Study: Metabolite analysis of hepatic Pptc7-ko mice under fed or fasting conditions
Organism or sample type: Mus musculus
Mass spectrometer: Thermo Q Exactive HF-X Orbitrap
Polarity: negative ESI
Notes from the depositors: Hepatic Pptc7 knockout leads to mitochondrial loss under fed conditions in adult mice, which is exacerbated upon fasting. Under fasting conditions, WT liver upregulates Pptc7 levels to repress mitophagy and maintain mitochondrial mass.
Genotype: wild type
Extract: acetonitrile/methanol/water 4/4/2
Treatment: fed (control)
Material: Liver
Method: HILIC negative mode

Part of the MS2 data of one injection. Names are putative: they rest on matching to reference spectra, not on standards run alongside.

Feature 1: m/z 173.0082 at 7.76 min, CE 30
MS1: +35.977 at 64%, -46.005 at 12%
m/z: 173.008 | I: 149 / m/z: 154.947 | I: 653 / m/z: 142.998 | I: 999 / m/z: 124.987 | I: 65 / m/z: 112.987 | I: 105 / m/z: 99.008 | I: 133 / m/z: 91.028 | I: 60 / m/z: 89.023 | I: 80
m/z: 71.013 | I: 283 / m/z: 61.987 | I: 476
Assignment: The ion is C6H5O6-. Likely class: Lactones. Estimated probability 1.00.
Annotated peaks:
71.013 C3H3O2-
89.023 C3H5O3-
99.008 C4H3O3-
112.987 C4HO4-
142.998 C5H3O5-
173.008 C6H5O6- (precursor)

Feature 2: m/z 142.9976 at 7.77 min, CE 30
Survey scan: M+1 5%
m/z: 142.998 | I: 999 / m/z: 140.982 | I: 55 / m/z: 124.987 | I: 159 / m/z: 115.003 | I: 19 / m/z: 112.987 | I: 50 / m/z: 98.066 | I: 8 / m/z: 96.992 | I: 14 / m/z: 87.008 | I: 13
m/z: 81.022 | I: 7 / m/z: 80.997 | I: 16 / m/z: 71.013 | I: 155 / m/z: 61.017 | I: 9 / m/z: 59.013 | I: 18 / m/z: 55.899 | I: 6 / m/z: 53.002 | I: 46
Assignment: The ion is C5H3O5-. Estimated probability 1.00.
Annotated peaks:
53.002 C3HO-
59.013 C2H3O2-
71.013 C3H3O2-
80.997 C4HO2-
87.008 C3H3O3-
96.992 C4HO3-
112.987 C4HO4-
115.003 C4H3O4-
142.998 C5H3O5- (precursor)

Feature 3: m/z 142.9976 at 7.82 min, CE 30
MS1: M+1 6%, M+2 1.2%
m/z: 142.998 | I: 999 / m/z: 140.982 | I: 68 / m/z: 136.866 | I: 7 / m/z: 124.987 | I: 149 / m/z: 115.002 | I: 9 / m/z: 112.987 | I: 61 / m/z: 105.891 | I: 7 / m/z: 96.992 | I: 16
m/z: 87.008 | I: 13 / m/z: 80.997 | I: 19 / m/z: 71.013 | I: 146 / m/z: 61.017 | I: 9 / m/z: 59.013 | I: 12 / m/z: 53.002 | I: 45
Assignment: The ion is C5H3O5-. Estimated probability 1.00.
Annotated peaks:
53.002 C3HO-
59.013 C2H3O2-
71.013 C3H3O2-
80.997 C4HO2-
87.008 C3H3O3-
96.992 C4HO3-
112.987 C4HO4-
115.002 C4H3O4-
142.998 C5H3O5- (precursor)

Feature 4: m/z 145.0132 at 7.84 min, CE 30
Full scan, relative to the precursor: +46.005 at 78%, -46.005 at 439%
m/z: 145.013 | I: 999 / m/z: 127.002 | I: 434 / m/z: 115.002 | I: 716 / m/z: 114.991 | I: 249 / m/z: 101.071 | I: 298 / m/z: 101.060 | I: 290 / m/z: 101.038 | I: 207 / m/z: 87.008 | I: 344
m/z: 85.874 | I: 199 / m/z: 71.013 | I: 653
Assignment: The ion is C5H5O5-. Estimated probability 0.92.
Annotated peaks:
71.013 C3H3O2-
87.008 C3H3O3-
115.002 C4H3O4-
127.002 C5H3O4-
145.013 C5H5O5- (precursor)

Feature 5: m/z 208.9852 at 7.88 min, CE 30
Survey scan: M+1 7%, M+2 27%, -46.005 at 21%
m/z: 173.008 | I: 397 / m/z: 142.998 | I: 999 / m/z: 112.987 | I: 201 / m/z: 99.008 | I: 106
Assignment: The ion is C6H6ClO6-. Estimated probability 1.00.
Annotated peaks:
99.008 C4H3O3-
112.987 C4HO4-
142.998 C5H3O5-
173.008 C6H5O6-

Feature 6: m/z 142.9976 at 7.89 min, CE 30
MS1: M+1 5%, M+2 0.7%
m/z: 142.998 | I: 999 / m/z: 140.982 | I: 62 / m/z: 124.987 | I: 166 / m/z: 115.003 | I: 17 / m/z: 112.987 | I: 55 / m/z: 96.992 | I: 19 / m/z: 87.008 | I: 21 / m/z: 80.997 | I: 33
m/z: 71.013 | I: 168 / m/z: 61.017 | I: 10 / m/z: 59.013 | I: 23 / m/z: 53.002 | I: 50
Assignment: The ion is C5H3O5-. Estimated probability 1.00.
Annotated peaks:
53.002 C3HO-
59.013 C2H3O2-
71.013 C3H3O2-
80.997 C4HO2-
87.008 C3H3O3-
96.992 C4HO3-
112.987 C4HO4-
115.003 C4H3O4-
142.998 C5H3O5- (precursor)

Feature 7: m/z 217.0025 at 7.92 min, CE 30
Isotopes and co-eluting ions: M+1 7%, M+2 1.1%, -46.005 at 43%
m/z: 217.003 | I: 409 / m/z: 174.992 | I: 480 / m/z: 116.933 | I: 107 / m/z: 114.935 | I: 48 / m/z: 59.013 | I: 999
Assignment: The ion is C4H9O8S-. This ion alone may not settle the call. Estimated probability 0.93.
Annotated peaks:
59.013 C2H3O2-
174.992 C2H7O7S-
217.003 C4H9O8S- (precursor)

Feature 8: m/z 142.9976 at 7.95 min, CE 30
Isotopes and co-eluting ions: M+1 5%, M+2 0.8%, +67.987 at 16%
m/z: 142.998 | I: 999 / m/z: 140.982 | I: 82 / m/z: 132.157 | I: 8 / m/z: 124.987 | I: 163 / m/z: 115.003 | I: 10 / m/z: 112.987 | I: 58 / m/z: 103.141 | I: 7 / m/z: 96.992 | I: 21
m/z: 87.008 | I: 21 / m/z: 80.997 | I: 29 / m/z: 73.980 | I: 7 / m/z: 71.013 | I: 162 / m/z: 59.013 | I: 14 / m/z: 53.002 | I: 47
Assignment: The ion is C5H3O5-. Estimated probability 1.00.
Annotated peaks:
53.002 C3HO-
59.013 C2H3O2-
71.013 C3H3O2-
80.997 C4HO2-
87.008 C3H3O3-
96.992 C4HO3-
112.987 C4HO4-
115.003 C4H3O4-
142.998 C5H3O5- (precursor)

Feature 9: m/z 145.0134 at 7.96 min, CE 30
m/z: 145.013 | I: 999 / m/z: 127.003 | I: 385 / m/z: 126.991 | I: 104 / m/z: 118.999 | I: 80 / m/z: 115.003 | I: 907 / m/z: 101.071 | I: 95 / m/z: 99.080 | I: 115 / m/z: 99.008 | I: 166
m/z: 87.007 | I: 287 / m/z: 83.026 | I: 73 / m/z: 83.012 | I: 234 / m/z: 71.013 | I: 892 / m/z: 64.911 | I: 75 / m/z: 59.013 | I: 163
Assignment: The ion is C5H5O5-. Estimated probability 0.92.
Annotated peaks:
59.013 C2H3O2-
71.013 C3H3O2-
83.012 C4H3O2-
87.007 C3H3O3-
99.008 C4H3O3-
115.003 C4H3O4-
127.003 C5H3O4-
145.013 C5H5O5- (precursor)

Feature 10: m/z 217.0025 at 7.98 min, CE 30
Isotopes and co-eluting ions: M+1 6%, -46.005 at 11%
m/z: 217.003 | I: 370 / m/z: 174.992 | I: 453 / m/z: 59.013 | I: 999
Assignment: The ion is C4H9O8S-. This ion alone may not settle the call. Estimated probability 0.93.
Annotated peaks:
59.013 C2H3O2-
174.992 C2H7O7S-
217.003 C4H9O8S- (precursor)

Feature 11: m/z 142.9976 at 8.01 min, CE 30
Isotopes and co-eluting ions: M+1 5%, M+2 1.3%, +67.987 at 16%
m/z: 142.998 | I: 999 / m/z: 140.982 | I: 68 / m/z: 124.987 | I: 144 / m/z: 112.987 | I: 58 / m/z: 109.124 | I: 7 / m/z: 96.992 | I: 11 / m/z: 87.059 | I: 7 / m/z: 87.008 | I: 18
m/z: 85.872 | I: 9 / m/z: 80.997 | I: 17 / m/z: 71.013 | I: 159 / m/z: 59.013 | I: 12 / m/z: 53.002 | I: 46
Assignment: The ion is C5H3O5-. Estimated probability 1.00.
Annotated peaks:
53.002 C3HO-
59.013 C2H3O2-
71.013 C3H3O2-
80.997 C4HO2-
87.008 C3H3O3-
96.992 C4HO3-
112.987 C4HO4-
142.998 C5H3O5- (precursor)

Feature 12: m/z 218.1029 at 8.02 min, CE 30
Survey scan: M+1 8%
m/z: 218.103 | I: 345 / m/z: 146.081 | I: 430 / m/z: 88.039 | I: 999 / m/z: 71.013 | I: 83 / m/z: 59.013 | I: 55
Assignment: Putatively pantothenic acid (C9H17NO5, [M-H]-): C(=O)(NCCC(=O)O)C(O)C(C)(C)CO.
Annotated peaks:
59.013 C2H3O2- acetate or sugar cross-ring ion
71.013 C3H3O2-
88.039 C3H6NO2-
146.081 C6H12NO3- from *NC(=O)C(O)C(C)(C)CO
218.103 C9H16NO5- (precursor)

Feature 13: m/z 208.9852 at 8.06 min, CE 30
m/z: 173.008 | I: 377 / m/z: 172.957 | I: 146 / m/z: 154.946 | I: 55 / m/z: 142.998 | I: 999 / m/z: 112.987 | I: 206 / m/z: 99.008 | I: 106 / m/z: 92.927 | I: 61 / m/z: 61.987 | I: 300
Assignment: The ion is C6H6ClO6-. Estimated probability 1.00.
Annotated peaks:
99.008 C4H3O3-
112.987 C4HO4-
142.998 C5H3O5-
173.008 C6H5O6-

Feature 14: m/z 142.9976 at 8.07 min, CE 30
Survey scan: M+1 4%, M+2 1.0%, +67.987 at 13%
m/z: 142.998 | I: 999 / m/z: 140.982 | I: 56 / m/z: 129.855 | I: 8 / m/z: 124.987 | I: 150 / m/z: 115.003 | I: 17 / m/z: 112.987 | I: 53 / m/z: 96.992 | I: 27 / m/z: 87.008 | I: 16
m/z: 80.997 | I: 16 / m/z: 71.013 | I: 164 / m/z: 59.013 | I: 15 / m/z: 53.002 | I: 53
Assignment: The ion is C5H3O5-. Estimated probability 1.00.
Annotated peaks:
53.002 C3HO-
59.013 C2H3O2-
71.013 C3H3O2-
80.997 C4HO2-
87.008 C3H3O3-
96.992 C4HO3-
112.987 C4HO4-
115.003 C4H3O4-
142.998 C5H3O5- (precursor)

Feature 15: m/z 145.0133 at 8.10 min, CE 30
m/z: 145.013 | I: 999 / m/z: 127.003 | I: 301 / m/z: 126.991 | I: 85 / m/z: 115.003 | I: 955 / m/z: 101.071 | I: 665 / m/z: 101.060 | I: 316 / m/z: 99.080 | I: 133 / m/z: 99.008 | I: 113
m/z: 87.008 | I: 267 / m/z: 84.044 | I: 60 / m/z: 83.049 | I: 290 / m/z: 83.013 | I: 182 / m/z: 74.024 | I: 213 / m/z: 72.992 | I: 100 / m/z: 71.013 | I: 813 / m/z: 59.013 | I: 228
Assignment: The ion is C5H5O5-. Estimated probability 1.00.
Annotated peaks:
59.013 C2H3O2-
71.013 C3H3O2-
72.992 C2HO3-
83.013 C4H3O2-
87.008 C3H3O3-
99.008 C4H3O3-
115.003 C4H3O4-
127.003 C5H3O4-
145.013 C5H5O5- (precursor)

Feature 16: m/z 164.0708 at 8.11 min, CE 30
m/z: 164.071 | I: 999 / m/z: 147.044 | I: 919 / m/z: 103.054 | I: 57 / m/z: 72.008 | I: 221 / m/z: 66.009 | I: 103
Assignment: C9H11NO2, seen as [M-H]-; assigned to Phenylalanine, NC(Cc1ccccc1)C(=O)O. Likely class: Carboxylic acids and derivatives. Estimated probability 0.97.
Structure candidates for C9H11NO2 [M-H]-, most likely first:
Phenylalanine, NC(Cc1ccccc1)C(=O)O 97%
something else 3%
Annotated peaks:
72.008 C2H2NO2-
103.054 C8H7-
147.044 C9H7O2-
164.071 C9H10NO2- (precursor)

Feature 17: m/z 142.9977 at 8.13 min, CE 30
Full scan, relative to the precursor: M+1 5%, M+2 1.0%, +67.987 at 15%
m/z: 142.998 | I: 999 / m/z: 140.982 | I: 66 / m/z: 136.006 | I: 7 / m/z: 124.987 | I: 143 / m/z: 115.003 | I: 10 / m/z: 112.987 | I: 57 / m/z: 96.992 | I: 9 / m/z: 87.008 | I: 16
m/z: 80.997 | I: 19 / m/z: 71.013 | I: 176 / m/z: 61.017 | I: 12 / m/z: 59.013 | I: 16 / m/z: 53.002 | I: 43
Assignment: The ion is C5H3O5-. Estimated probability 1.00.
Annotated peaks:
53.002 C3HO-
59.013 C2H3O2-
71.013 C3H3O2-
80.997 C4HO2-
87.008 C3H3O3-
96.992 C4HO3-
112.987 C4HO4-
115.003 C4H3O4-
142.998 C5H3O5- (precursor)

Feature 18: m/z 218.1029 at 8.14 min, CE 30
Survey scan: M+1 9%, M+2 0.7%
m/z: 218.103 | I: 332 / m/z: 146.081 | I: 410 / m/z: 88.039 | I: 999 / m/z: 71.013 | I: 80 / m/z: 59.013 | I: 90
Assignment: C9H17NO5, seen as [M-H]-. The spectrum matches pantothenic acid, CC(C)(CO)C(O)C(=O)NCCC(=O)O (MSI level 2).
Annotated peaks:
59.013 C2H3O2- acetate or sugar cross-ring ion
71.013 C3H3O2-
88.039 C3H6NO2-
146.081 C6H12NO3- from *NC(=O)C(O)C(C)(C)CO
218.103 C9H16NO5- (precursor)

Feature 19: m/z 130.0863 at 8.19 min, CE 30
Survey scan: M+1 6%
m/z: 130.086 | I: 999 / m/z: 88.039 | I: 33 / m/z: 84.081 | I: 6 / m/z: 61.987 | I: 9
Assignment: The ion is C6H12NO2-. Estimated probability 1.00.
Annotated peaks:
84.081 C5H10N-
88.039 C3H6NO2-
130.086 C6H12NO2- (precursor)

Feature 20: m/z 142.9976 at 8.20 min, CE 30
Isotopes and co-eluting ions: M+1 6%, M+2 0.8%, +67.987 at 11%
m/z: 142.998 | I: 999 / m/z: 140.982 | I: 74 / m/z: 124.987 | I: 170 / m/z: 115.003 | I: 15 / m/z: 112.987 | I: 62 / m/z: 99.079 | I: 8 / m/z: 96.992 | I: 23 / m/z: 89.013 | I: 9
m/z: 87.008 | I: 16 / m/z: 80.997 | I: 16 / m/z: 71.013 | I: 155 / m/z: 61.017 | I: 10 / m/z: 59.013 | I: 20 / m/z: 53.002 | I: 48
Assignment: The ion is C5H3O5-. Estimated probability 1.00.
Annotated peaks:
53.002 C3HO-
59.013 C2H3O2-
71.013 C3H3O2-
80.997 C4HO2-
87.008 C3H3O3-
96.992 C4HO3-
112.987 C4HO4-
115.003 C4H3O4-
142.998 C5H3O5- (precursor)

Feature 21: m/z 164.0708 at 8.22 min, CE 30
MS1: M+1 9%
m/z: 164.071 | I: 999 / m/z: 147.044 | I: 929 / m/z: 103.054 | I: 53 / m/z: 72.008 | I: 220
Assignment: C9H11NO2, seen as [M-H]-; assigned to Phenylalanine, NC(Cc1ccccc1)C(=O)O. Likely class: Carboxylic acids and derivatives. Estimated probability 0.97.
Structure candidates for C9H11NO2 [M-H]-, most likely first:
Phenylalanine, NC(Cc1ccccc1)C(=O)O 97%
something else 3%
Annotated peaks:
72.008 C2H2NO2-
103.054 C8H7-
147.044 C9H7O2-
164.071 C9H10NO2- (precursor)

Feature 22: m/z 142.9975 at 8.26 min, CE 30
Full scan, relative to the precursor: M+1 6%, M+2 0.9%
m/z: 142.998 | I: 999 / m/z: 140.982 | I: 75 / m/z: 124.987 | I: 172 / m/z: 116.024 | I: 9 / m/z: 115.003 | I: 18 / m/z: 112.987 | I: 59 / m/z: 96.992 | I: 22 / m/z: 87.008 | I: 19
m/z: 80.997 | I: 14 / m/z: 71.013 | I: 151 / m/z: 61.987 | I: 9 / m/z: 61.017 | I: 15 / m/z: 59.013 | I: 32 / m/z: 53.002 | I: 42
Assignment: The ion is C5H3O5-. Estimated probability 1.00.
Annotated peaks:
53.002 C3HO-
59.013 C2H3O2-
71.013 C3H3O2-
80.997 C4HO2-
87.008 C3H3O3-
96.992 C4HO3-
112.987 C4HO4-
115.003 C4H3O4-
142.998 C5H3O5- (precursor)

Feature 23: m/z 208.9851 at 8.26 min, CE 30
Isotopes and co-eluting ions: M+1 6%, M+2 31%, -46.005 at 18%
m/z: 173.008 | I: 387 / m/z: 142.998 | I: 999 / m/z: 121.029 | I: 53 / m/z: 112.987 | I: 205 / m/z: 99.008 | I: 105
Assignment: The ion is C6H6ClO6-. Estimated probability 1.00.
Annotated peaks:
99.008 C4H3O3-
112.987 C4HO4-
142.998 C5H3O5-
173.008 C6H5O6-

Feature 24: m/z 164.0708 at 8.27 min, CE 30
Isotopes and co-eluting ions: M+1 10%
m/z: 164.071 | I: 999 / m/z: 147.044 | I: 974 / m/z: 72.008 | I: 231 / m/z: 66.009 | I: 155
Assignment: C9H11NO2, seen as [M-H]-; assigned to Phenylalanine, NC(Cc1ccccc1)C(=O)O. Likely class: Carboxylic acids and derivatives. Estimated probability 0.96.
Structure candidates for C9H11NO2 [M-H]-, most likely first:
Phenylalanine, NC(Cc1ccccc1)C(=O)O 96%
something else 4%
Annotated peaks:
72.008 C2H2NO2-
147.044 C9H7O2-
164.071 C9H10NO2- (precursor)

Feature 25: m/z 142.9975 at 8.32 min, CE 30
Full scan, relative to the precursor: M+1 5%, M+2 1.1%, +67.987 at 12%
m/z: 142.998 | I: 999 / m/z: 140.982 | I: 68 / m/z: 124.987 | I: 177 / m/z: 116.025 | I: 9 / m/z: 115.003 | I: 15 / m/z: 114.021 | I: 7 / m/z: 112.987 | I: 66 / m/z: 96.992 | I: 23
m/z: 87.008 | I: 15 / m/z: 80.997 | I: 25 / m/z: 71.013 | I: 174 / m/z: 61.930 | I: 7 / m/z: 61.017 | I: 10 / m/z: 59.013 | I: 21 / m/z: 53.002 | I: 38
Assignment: The ion is C5H3O5-. Estimated probability 1.00.
Annotated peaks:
53.002 C3HO-
59.013 C2H3O2-
71.013 C3H3O2-
80.997 C4HO2-
87.008 C3H3O3-
96.992 C4HO3-
112.987 C4HO4-
115.003 C4H3O4-
142.998 C5H3O5- (precursor)

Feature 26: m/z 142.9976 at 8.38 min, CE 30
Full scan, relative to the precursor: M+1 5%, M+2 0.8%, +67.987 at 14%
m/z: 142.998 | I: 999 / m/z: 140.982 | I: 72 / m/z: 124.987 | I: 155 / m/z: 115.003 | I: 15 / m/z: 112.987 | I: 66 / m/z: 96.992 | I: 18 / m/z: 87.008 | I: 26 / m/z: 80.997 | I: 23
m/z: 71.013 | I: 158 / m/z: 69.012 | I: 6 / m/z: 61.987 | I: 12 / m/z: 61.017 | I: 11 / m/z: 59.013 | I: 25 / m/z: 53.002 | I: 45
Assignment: The ion is C5H3O5-. Estimated probability 1.00.
Annotated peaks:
53.002 C3HO-
59.013 C2H3O2-
71.013 C3H3O2-
80.997 C4HO2-
87.008 C3H3O3-
96.992 C4HO3-
112.987 C4HO4-
115.003 C4H3O4-
142.998 C5H3O5- (precursor)

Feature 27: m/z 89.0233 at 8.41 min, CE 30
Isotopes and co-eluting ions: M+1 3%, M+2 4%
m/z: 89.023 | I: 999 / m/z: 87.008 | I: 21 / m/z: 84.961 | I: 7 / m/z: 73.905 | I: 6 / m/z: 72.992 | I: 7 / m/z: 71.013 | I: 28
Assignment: Level 4: C3H6O3 | [M-H]-.
Annotated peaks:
71.013 C3H3O2-
72.992 C2HO3-
89.023 C3H5O3- (precursor)

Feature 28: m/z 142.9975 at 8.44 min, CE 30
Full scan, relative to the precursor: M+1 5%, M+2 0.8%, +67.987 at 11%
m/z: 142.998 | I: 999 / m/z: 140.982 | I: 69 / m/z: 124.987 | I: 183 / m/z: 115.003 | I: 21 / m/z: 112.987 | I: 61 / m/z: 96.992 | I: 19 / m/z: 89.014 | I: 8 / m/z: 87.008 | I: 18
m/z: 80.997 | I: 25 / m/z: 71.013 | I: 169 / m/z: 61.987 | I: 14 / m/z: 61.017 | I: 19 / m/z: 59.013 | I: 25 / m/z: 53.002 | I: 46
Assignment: The ion is C5H3O5-. Estimated probability 1.00.
Annotated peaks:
53.002 C3HO-
59.013 C2H3O2-
71.013 C3H3O2-
80.997 C4HO2-
87.008 C3H3O3-
96.992 C4HO3-
112.987 C4HO4-
115.003 C4H3O4-
142.998 C5H3O5- (precursor)

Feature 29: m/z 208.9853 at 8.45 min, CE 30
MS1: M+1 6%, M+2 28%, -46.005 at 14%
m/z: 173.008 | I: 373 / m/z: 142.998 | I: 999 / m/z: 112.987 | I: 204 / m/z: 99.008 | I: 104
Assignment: The ion is C6H6ClO6-. Estimated probability 1.00.
Annotated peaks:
99.008 C4H3O3-
112.987 C4HO4-
142.998 C5H3O5-
173.008 C6H5O6-
